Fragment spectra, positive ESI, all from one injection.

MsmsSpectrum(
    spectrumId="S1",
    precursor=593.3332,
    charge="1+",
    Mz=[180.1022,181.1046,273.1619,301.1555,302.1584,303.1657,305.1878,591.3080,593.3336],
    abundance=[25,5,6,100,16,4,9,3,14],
    ann=["C10H14NO2+","","","C17H21N2O3+","","","","","precursor"]
)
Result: The ion is C33H45N4O6+. (p = 1.00). Retention 452 s.

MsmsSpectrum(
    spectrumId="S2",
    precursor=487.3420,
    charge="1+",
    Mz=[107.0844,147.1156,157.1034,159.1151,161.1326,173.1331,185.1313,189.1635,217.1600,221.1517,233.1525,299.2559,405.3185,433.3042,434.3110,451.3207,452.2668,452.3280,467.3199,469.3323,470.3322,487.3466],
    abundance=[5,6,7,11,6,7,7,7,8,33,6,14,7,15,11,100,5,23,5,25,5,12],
    ann=["C8H11+","C11H15+","","","C12H17+","C13H17+","C14H17+","C14H21+","C15H21O+","","C15H21O2+","C18H35O3+","C29H41O+ loss of CH6O4","","","C30H43O3+ loss of 2 H2O","","","","C30H45O4+ loss of H2O","","precursor"]
)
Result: The ion is C30H47O5+. (p = 1.00). Retention 399 s.

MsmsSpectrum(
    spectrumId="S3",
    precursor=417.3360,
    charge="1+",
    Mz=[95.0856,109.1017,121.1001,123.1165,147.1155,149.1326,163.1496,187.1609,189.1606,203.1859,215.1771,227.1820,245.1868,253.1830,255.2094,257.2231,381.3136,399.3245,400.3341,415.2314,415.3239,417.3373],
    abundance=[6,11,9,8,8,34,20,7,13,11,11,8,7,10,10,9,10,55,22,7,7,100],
    ann=["C7H11+","C8H13+","C9H13+","C9H15+","","C11H17+","","","","","","","","","C19H27+","","C27H41O+ loss of 2 H2O","C27H43O2+ loss of H2O","","","","precursor"]
)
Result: The ion is C27H45O3+. Likely class: Steroids and steroid derivatives. (p = 1.00). Retention 465 s.
Possible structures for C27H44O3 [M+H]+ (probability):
Calcitriol, C=C1C(=CC=C2CCCC3(C)C2CCC3C(C)CCCC(C)(C)O)CC(O)CC1O, p=0.24
Secalciferol, C=C1CCC(O)CC1=CC=C1CCCC2(C)C1CCC2C(C)CCC(O)C(C)(C)O, p=0.06
Tacalcitol, C=C1C(=CC=C2CCCC3(C)C2CCC3C(C)CCC(O)C(C)C)CC(O)CC1O, p=0.05
other, p=0.65

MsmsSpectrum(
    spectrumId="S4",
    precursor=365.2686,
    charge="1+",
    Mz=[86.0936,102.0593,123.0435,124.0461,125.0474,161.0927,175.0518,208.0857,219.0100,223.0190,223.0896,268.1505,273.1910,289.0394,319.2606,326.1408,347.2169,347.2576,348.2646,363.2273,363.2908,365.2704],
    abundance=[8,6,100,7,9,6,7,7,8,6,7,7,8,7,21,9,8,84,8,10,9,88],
    ann=["","","C7H7O2+","","","","","","","","","","","","C21H35O2+ loss of CH2O2","","","C22H35O3+ loss of H2O","","","","precursor"]
)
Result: The ion is C22H37O4+. (p = 0.97). Retention 462 s.

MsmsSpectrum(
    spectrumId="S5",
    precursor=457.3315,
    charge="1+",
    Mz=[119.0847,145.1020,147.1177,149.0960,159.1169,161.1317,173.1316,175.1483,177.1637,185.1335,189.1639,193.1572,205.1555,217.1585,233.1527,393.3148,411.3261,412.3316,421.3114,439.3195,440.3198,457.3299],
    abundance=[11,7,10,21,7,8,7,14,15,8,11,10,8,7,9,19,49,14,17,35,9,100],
    ann=["C9H11+","C11H13+","C11H15+","C10H13O+","C12H15+","C12H17+","C13H17+","C13H19+","C13H21+","C14H17+","C14H21+","C13H21O+","","C15H21O+","C15H21O2+","C28H41O+ loss of CH2O2 + H2O","C28H43O2+ loss of CH2O2","","C29H41O2+ loss of 2 H2O","C29H43O3+ loss of H2O","","precursor"]
)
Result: The ion is C29H45O4+. (p = 1.00). Retention 416 s.

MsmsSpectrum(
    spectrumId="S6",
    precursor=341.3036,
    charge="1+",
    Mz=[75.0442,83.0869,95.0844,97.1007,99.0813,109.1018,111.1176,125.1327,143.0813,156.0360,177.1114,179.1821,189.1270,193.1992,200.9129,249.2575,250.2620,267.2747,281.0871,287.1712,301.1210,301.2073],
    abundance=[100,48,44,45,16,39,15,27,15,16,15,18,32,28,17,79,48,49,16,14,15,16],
    ann=["C3H7O2+","C6H11+","C7H11+","C7H13+","C6H11O+","C8H13+","C8H15+","C9H17+","","","","","","","","C18H33+ loss of C3H8O3","","","","","",""]
)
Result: The ion is C21H41O3+. (p = 0.95). Retention 523 s.

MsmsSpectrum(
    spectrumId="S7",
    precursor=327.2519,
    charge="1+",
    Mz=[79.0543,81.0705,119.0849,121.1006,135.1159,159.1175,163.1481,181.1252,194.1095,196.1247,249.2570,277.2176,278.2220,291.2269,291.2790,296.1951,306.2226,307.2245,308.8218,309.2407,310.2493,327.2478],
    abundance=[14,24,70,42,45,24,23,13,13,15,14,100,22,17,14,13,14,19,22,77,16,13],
    ann=["C6H7+","C6H9+","C9H11+","C9H13+","C10H15+","C12H15+","C12H19+","","","","C18H33+ loss of CH2O4","C18H29O2+ loss of CH6O2","","","","","","","","C19H33O3+ loss of H2O","",""]
)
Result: Likely formula C19H34O4 ([M+H]+, ion C19H35O4+). (p = 0.84). Retention 508 s.

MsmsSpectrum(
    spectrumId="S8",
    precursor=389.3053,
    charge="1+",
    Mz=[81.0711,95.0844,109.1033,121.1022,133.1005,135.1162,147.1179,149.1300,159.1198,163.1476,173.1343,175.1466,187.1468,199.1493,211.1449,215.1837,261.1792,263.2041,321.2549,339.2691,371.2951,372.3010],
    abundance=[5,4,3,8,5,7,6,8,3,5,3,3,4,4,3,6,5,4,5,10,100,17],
    ann=["C6H9+","C7H11+","","C9H13+","C10H13+","C10H15+","C11H15+","","","C12H19+","","","","C15H19+","","","","","","C24H35O+ loss of CH6O2","C25H39O2+ loss of H2O",""]
)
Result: The ion is C25H41O3+. (p = 1.00). Retention 467 s.

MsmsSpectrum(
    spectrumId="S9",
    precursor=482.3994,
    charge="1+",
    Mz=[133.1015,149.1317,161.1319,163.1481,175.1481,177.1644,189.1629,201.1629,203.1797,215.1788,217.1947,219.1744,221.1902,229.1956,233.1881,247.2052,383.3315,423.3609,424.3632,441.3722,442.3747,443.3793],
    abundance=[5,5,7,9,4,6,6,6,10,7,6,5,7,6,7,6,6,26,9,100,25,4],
    ann=["C10H13+","C11H17+","C12H17+","C12H19+","C13H19+","C13H21+","C14H21+","C15H21+","C15H23+","C16H23+","C16H25+","C15H23O+","C15H25O+","C17H25+","C16H25O+","C17H27O+","C27H43O+ loss of C5H9NO","C30H47O+ loss of C2H5NO","","C30H49O2+ loss of C2H3N","",""]
)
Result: The ion is C32H52NO2+. Another ion of the same compound would help confirm this. (p = 0.91). Retention 497 s.

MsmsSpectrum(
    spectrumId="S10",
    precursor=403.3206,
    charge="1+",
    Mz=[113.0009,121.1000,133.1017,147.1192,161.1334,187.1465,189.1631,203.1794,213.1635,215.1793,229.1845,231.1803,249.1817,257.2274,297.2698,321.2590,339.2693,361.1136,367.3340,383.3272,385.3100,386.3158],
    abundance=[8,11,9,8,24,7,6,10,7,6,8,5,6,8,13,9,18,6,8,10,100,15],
    ann=["","C9H13+","C10H13+","","C12H17+","","C14H21+","C15H23+","C16H21+","C16H23+","","","","C19H29+","","C24H33+ loss of C2H10O3","C24H35O+ loss of C2H8O2","","","","C26H41O2+ loss of H2O",""]
)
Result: The ion is C26H43O3+. (p = 0.99). Retention 501 s.

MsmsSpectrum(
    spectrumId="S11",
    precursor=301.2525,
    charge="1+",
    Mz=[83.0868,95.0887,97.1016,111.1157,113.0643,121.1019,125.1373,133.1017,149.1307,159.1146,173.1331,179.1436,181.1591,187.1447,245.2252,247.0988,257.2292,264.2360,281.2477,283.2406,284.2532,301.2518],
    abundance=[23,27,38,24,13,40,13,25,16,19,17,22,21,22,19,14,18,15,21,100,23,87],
    ann=["C6H11+","","C7H13+","C8H15+","","C9H13+","","C10H13+","","","C13H17+","C12H19O+","C12H21O+","","C18H29+ loss of C3H4O","","","","","C21H31+ loss of H2O","","precursor"]
)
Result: The ion is C21H33O+. (p = 0.95). Retention 443 s.
Possible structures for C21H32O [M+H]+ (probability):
C=CC1CCC2C3CC=C4CC(O)CCC4(C)C3CCC12C, p=0.04
CC1=CC2=CCC3C(CCC4(C)C3CCC4(C)O)C2(C)CC1, p=0.03
C=CC1(C)CC=C2C(CCC3C(C)(C(C)=O)CCCC23C)C1, p=0.03
other, p=0.90

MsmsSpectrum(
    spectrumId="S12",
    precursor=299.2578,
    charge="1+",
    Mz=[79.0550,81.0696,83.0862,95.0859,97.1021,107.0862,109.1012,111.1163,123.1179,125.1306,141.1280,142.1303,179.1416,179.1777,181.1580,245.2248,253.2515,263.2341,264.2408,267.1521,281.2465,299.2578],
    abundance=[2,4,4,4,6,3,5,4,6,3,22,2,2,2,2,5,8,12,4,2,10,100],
    ann=["C6H7+","C6H9+","C6H11+","C7H11+","C7H13+","C8H11+","C8H13+","C8H15+","C9H15+","","C9H17O+","","","","C12H21O+","C18H29+ loss of 3 H2O","C17H33O+ loss of CH2O2","","","","C18H33O2+ loss of H2O","precursor"]
)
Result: The ion is C18H35O3+. (p = 1.00). Retention 509 s.

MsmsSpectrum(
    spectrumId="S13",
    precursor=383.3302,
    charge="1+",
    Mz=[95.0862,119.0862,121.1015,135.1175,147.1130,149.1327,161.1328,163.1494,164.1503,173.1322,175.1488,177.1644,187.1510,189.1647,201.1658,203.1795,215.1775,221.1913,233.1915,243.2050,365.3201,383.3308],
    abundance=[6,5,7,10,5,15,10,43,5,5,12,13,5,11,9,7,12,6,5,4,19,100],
    ann=["C7H11+","C9H11+","C9H13+","C10H15+","","C11H17+","C12H17+","C12H19+","","C13H17+","C13H19+","C13H21+","","C14H21+","","C15H23+","","C15H25O+","C16H25O+","","C27H41+ loss of H2O","precursor"]
)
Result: The ion is C27H43O+. (p = 1.00). Retention 499 s.

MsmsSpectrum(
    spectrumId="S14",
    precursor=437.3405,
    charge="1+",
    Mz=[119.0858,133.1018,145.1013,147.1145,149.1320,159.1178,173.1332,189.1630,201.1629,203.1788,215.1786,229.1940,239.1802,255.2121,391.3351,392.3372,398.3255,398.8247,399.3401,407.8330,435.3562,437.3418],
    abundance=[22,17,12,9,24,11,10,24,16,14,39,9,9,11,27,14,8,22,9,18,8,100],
    ann=["C9H11+","C10H13+","C11H13+","","C11H17+","C12H15+","C13H17+","C14H21+","C15H21+","C15H23+","C16H23+","C17H25+","C18H23+","C19H27+","C29H43+ loss of CH2O2","","","","","","","precursor"]
)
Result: The ion is C30H45O2+. (p = 0.97). Retention 441 s.

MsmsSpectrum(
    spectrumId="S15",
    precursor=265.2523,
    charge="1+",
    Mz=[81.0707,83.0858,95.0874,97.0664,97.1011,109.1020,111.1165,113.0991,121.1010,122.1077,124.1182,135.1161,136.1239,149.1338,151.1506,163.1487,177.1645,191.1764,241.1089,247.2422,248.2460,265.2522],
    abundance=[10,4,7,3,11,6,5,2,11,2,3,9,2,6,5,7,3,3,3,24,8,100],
    ann=["C6H9+","C6H11+","","","C7H13+","C8H13+","C8H15+","","C9H13+","","","C10H15+","","C11H17+","","C12H19+","C13H21+ loss of C5H12O","","","C18H31+ loss of H2O","","precursor"]
)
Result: The ion is C18H33O+. (p = 1.00). Retention 492 s.

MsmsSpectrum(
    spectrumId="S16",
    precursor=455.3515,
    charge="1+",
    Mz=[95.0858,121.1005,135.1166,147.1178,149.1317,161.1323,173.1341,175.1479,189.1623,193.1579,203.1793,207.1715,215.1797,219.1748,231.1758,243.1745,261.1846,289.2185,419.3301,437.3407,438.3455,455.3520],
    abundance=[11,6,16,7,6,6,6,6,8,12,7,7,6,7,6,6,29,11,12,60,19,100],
    ann=["C7H11+","C9H13+","C10H15+","C11H15+","C11H17+","C12H17+","","C13H19+","C14H21+","C13H21O+","C15H23+","","C16H23+","C15H23O+","C16H23O+","C17H23O+","C17H25O2+","C19H29O2+","C30H43O+ loss of 2 H2O","C30H45O2+ loss of H2O","","precursor"]
)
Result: The ion is C30H47O3+. (p = 1.00). Retention 407 s.

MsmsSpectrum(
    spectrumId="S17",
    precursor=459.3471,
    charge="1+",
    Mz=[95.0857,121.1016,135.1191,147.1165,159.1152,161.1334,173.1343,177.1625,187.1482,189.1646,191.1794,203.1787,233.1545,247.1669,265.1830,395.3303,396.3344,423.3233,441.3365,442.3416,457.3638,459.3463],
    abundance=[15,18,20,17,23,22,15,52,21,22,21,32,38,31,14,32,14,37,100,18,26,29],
    ann=["C7H11+","C9H13+","","C11H15+","","C12H17+","","C13H21+","C14H19+","C14H21+","C14H23+","C15H23+","C15H21O2+","","","C28H43O+ loss of CH2O2 + H2O","","C29H43O2+ loss of 2 H2O","C29H45O3+ loss of H2O","","","precursor"]
)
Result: Likely formula C29H46O4 ([M+H]+, ion C29H47O4+). (p = 0.81). Retention 404 s.

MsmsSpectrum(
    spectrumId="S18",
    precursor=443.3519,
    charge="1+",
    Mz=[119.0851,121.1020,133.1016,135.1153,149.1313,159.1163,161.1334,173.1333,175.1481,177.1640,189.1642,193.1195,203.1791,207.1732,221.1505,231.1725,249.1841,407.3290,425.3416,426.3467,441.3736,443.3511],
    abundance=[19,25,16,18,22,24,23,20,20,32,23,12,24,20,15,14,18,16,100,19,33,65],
    ann=["C9H11+","C9H13+","C10H13+","","C11H17+","C12H15+","C12H17+","C13H17+","C13H19+","C13H21+","C14H21+","","C15H23+","C14H23O+","","C16H23O+","C16H25O2+","C29H43O+ loss of 2 H2O","C29H45O2+ loss of H2O","","","precursor"]
)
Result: The ion is C29H47O3+. (p = 1.00). Retention 438 s.

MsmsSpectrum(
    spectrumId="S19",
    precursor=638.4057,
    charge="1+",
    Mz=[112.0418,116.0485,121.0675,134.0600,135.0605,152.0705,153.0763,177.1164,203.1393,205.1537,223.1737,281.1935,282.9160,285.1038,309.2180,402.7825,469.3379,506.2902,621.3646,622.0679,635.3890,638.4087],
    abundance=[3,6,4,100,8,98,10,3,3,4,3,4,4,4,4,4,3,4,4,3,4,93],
    ann=["","C8H6N+","","C8H8NO+","","C8H10NO2+","","","","","","","","","","","","","","","","precursor"]
)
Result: Likely formula C38H55NO7 ([M+H]+, ion C38H56NO7+). (p = 0.93). Retention 440 s.
Possible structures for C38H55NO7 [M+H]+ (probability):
CNc1ccccc1C(=O)OC1CC2(C)C(O)CC3(C)C(C(=O)CC4C5(C)CCC(O)C(C)(CO)C5CCC43C)C2CC1(C)C=O, p=0.44
CNc1ccccc1C(=O)OC1CC2(C)C(O)CC3(C)C4(C)CCC5C(C)(CO)C(O)CCC5(C)C4CC4OC43C2CC1(C)C=O, p=0.18
other, p=0.38

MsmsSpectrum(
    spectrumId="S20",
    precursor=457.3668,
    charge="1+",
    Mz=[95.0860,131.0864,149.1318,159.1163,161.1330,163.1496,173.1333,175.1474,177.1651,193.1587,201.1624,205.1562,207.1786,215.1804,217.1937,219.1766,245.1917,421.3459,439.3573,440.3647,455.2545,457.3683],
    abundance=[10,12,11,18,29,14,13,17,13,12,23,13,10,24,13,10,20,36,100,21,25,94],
    ann=["C7H11+","C10H11+","C11H17+","C12H15+","C12H17+","","C13H17+","C13H19+","C13H21+","C13H21O+","C15H21+","","","C16H23+","C16H25+","","C17H25O+","C30H45O+ loss of 2 H2O","C30H47O2+ loss of H2O","","","precursor"]
)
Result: The ion is C30H49O3+. (p = 1.00). Retention 513 s.

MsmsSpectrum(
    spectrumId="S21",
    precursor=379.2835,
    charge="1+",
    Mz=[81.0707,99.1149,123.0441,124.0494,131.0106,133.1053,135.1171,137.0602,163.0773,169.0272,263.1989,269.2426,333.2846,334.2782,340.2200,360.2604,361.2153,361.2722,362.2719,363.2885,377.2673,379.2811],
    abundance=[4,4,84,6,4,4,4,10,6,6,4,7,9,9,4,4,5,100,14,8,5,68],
    ann=["","","C7H7O2+","","","","","C8H9O2+","","","","","","","","","","C23H37O3+ loss of H2O","","","","precursor"]
)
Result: Likely formula C23H38O4 ([M+H]+, ion C23H39O4+). (p = 0.94). Retention 488 s.
Possible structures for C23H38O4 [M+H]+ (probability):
17-(3,5-dihydroxyphenyl)heptadecanoic acid, O=C(O)CCCCCCCCCCCCCCCCc1cc(O)cc(O)c1 (in silico), p=0.10
other, p=0.90

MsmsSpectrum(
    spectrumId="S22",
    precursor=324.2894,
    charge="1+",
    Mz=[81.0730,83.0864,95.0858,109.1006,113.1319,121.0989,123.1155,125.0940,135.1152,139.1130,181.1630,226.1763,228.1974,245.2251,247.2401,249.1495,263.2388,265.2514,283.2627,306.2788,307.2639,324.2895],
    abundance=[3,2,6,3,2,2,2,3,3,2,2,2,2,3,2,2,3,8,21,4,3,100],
    ann=["","C6H11+","C7H11+","C8H13+","C8H17+","","","","","C9H15O+","","","C13H26NO2+ loss of C7H12","C18H29+ loss of C2H9NO2","C18H31+ loss of C2H7NO2","","C18H31O+ loss of C2H7NO","C18H33O+ loss of C2H5NO","C18H35O2+ loss of C2H3N","C20H36NO+ loss of H2O","C20H35O2+ loss of NH3","precursor"]
)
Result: The ion is C20H38NO2+. (p = 1.00). Retention 495 s.

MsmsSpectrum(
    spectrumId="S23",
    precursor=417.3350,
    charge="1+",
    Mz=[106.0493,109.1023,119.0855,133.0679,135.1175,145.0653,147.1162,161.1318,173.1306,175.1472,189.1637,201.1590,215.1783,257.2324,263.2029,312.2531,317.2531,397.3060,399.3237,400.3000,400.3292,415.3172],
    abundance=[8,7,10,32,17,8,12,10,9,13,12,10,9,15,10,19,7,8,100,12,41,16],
    ann=["","C8H13+","C9H11+","","C10H15+","C10H9O+","C11H15+","C12H17+","","C13H19+","C14H21+","","C16H23+","","","","","","C27H43O2+ loss of H2O","","",""]
)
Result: The ion is C27H45O3+. (p = 1.00). Retention 416 s.
Possible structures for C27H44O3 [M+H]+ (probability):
Calcitriol, C=C1C(=CC=C2CCCC3(C)C2CCC3C(C)CCCC(C)(C)O)CC(O)CC1O, p=0.11
Secalciferol, C=C1CCC(O)CC1=CC=C1CCCC2(C)C1CCC2C(C)CCC(O)C(C)(C)O, p=0.10
3-hydroxy-5-cholestenoic acid, CC(CCCC(C)C1CCC2C3CC=C4CC(O)CCC4(C)C3CCC12C)C(=O)O, p=0.10
other, p=0.69

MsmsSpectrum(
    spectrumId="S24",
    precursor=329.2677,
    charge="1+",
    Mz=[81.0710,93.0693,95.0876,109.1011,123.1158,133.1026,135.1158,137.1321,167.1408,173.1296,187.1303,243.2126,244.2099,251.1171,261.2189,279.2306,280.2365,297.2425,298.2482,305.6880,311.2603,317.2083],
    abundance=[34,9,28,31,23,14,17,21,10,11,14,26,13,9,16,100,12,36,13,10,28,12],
    ann=["C6H9+","C7H9+","","C8H13+","C9H15+","","C10H15+","C10H17+","","","","C18H27+ loss of CH10O4","","","","C18H31O2+ loss of CH6O2","","C18H33O3+ loss of CH4O","","","C19H35O3+ loss of H2O",""]
)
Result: The ion is C19H37O4+. (p = 1.00). Retention 425 s.

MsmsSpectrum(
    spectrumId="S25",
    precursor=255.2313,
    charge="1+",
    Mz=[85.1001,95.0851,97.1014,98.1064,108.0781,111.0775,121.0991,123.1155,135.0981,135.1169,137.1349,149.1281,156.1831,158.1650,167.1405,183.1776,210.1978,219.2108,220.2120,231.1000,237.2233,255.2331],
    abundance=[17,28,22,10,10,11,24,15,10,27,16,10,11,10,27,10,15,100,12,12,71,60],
    ann=["C6H13+","C7H11+","C7H13+","","","","","C9H15+","","C10H15+","","","","","","","","C16H27+ loss of 2 H2O","","","C16H29O+ loss of H2O","precursor"]
)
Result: The ion is C16H31O2+. (p = 1.00). Retention 428 s.
Possible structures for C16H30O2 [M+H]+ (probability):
5-hexadecanolide, CCCCCCCCCCCC1CCCC(=O)O1, p=0.14
8-nonyloxocan-2-one, CCCCCCCCCC1CCCCCC(=O)O1, p=0.03
7-decyloxepan-2-one, CCCCCCCCCCC1CCCCC(=O)O1, p=0.03
other, p=0.80

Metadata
Organism: Mus musculus
Instrument: maXis
Study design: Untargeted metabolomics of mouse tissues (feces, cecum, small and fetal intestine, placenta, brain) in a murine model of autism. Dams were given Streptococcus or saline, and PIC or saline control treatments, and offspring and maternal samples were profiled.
Treatment: Streptococcus with PIC
Material: cecum
Title: CalTech murine model autism study
Tags: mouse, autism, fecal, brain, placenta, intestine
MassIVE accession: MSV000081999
